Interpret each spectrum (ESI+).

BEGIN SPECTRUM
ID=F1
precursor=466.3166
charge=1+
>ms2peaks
[430.295] 14 (C26H40NO4+);
[413.289] 35;
[412.285] 100 (C26H38NO3+);
[338.256] 20;
[337.253] 75 (C24H33O+);
[320.246] 11;
[319.242] 46 (C24H31+);
[241.196] 8 (C18H25+);
[227.180] 17 (C17H23+);
[227.143] 29 (C16H19O+);
[213.164] 21 (C16H21+);
[211.149] 10 (C16H19+);
[209.133] 30 (C16H17+);
[199.149] 12 (C15H19+);
[185.133] 9 (C14H17+);
[159.117] 17 (C12H15+);
[158.081] 27 (C7H12NO3+);
[147.117] 9 (C11H15+);
[145.101] 9 (C11H13+);
[133.102] 8 (C10H13+);
[107.086] 10 (C8H11+);
[76.040] 38 (C2H6NO2+)
END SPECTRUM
[M+H]+ of glycocholic acid (C26H43NO6); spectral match. CC(CCC(=O)NCC(=O)O)C1CCC2C3C(O)CC4CC(O)CCC4(C)C3CC(O)C12C. Class: Lipids and lipid-like molecules > Steroids and steroid derivatives. Elutes at 3.9 min.

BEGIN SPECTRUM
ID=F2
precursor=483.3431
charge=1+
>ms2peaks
[448.306] 6;
[431.298] 11;
[430.295] 43 (C26H40NO4+);
[413.288] 35;
[412.285] 100 (C26H38NO3+);
[338.256] 12;
[337.253] 61 (C24H33O+);
[320.246] 11;
[319.242] 29 (C24H31+);
[243.033] 5;
[241.196] 5 (C18H25+);
[227.179] 5 (C17H23+);
[227.143] 17 (C16H19O+);
[213.164] 9 (C16H21+);
[211.148] 8 (C16H19+);
[209.133] 20 (C16H17+);
[199.148] 9 (C15H19+);
[185.133] 5 (C14H17+);
[159.117] 6 (C12H15+);
[158.081] 25 (C7H12NO3+);
[105.070] 6;
[76.040] 17 (C2H6NO2+)
END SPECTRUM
[M+NH4]+ of C26H43NO6. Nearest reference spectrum glycocholic acid, CC(CCC(=O)NCC(=O)O)C1CCC2C3C(O)CC4CC(O)CCC4(C)C3CC(O)C12C; the fit is partial, so an isomer is as likely. Belongs to Lipids and lipid-like molecules > Steroids and steroid derivatives. Elutes at 3.9 min.

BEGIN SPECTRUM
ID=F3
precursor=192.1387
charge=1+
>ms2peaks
[192.139] 91 (precursor);
[175.148] 4;
[135.044] 6;
[129.020] 6;
[128.020] 45;
[120.053] 7;
[119.049] 100 (C8H7O+);
[110.009] 9;
[100.076] 7 (C5H10NO+);
[72.045] 7 (C3H6NO+);
[58.066] 5 (C3H8N+)
END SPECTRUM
Ion formula C12H18NO+; adduct and structure open. Likely class: Benzene and substituted derivatives. Estimated probability 1.00. Elutes at 4.0 min.

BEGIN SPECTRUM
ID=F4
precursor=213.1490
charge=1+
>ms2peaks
[167.143] 19 (C11H19O+);
[159.117] 22 (C12H15+);
[150.136] 16;
[149.133] 92 (C11H17+);
[135.117] 25 (C10H15+);
[133.102] 21 (C10H13+);
[121.101] 43 (C9H13+);
[111.081] 38 (C7H11O+);
[109.101] 37 (C8H13+);
[107.086] 66 (C8H11+);
[97.101] 21 (C7H13+);
[97.065] 44 (C6H9O+);
[95.086] 51 (C7H11+);
[93.070] 76 (C7H9+);
[83.086] 100 (C6H11+);
[81.070] 76 (C6H9+);
[79.054] 24 (C6H7+);
[71.049] 23 (C4H7O+);
[69.070] 86 (C5H9+);
[67.055] 36 (C5H7+);
[57.070] 20 (C4H9+);
[55.055] 39 (C4H7+)
END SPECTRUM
Putatively Dodecanedioic acid (C12H22O4, [M+H-H2O]+): O=C(O)CCCCCCCCCCC(=O)O Chain isomers are possible. (Fatty Acyls). Elutes at 4.0 min.

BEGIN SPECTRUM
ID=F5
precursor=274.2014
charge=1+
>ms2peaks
[240.168] 23;
[239.164] 100 (C14H23O3+);
[212.173] 12;
[211.170] 56 (C13H23O2+);
[179.144] 19 (C12H19O+);
[175.148] 18 (C13H19+);
[161.133] 24 (C12H17+);
[137.133] 33 (C10H17+);
[135.117] 16 (C10H15+);
[133.102] 12 (C10H13+);
[121.101] 17 (C9H13+);
[119.086] 14 (C9H11+);
[109.101] 16 (C8H13+);
[97.101] 11 (C7H13+);
[97.065] 11 (C6H9O+);
[95.086] 32 (C7H11+);
[93.070] 11 (C7H9+);
[85.065] 13 (C5H9O+);
[83.086] 9 (C6H11+);
[81.070] 30 (C6H9+);
[69.070] 12 (C5H9+);
[67.055] 10 (C5H7+)
END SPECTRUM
Ion C14H28NO4+, likely [M+NH4]+ of C14H24O4; structure open. Estimated probability 0.94. Elutes at 3.9 min.

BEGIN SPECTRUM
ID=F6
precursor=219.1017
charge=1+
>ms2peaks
[219.102] 28 (precursor);
[201.128] 20;
[200.129] 8;
[191.071] 6 (C11H11O3+);
[177.091] 7 (C11H13O2+);
[176.973] 9;
[175.112] 15 (C12H15O+);
[173.097] 8 (C12H13O+);
[160.076] 6;
[150.063] 15;
[149.060] 100 (C9H9O2+);
[145.065] 8 (C10H9O+);
[136.084] 5;
[135.081] 44 (C9H11O+);
[131.086] 11 (C10H11+);
[128.952] 6;
[121.029] 16 (C7H5O2+);
[119.086] 7 (C9H11+);
[107.049] 18 (C7H7O+);
[105.034] 15 (C7H5O+);
[97.065] 7 (C6H9O+);
[90.977] 11
END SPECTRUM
Ion formula C13H15O3+; adduct and structure open. Estimated probability 1.00. Elutes at 3.9 min.

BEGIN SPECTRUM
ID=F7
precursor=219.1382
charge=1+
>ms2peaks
[219.138] 10 (precursor);
[191.107] 6 (C12H15O2+);
[178.095] 8;
[177.091] 62 (C11H13O2+);
[160.120] 14;
[159.117] 100 (C12H15+);
[131.086] 5 (C10H11+);
[121.065] 20 (C8H9O+);
[117.070] 16 (C9H9+);
[105.070] 5 (C8H9+)
END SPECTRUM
Ion formula C14H19O2+; adduct and structure open. Estimated probability 1.00. Elutes at 4.0 min.

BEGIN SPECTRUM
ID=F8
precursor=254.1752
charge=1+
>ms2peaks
[220.141] 15;
[219.138] 100 (C14H19O2+);
[178.095] 5;
[177.091] 34 (C11H13O2+);
[167.086] 6;
[160.120] 9;
[159.117] 69 (C12H15+)
END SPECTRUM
Ion C14H24NO3+, likely [M+NH4]+ of C14H20O3; structure open. Likely class: Prenol lipids. Estimated probability 0.99. Elutes at 4.0 min.

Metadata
Organism or sample type: Homo sapiens
Mass spectrometer: Q Exactive
Study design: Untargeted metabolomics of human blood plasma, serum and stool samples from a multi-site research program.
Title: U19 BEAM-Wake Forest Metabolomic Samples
Keywords: Serum, Plasma, Fecal
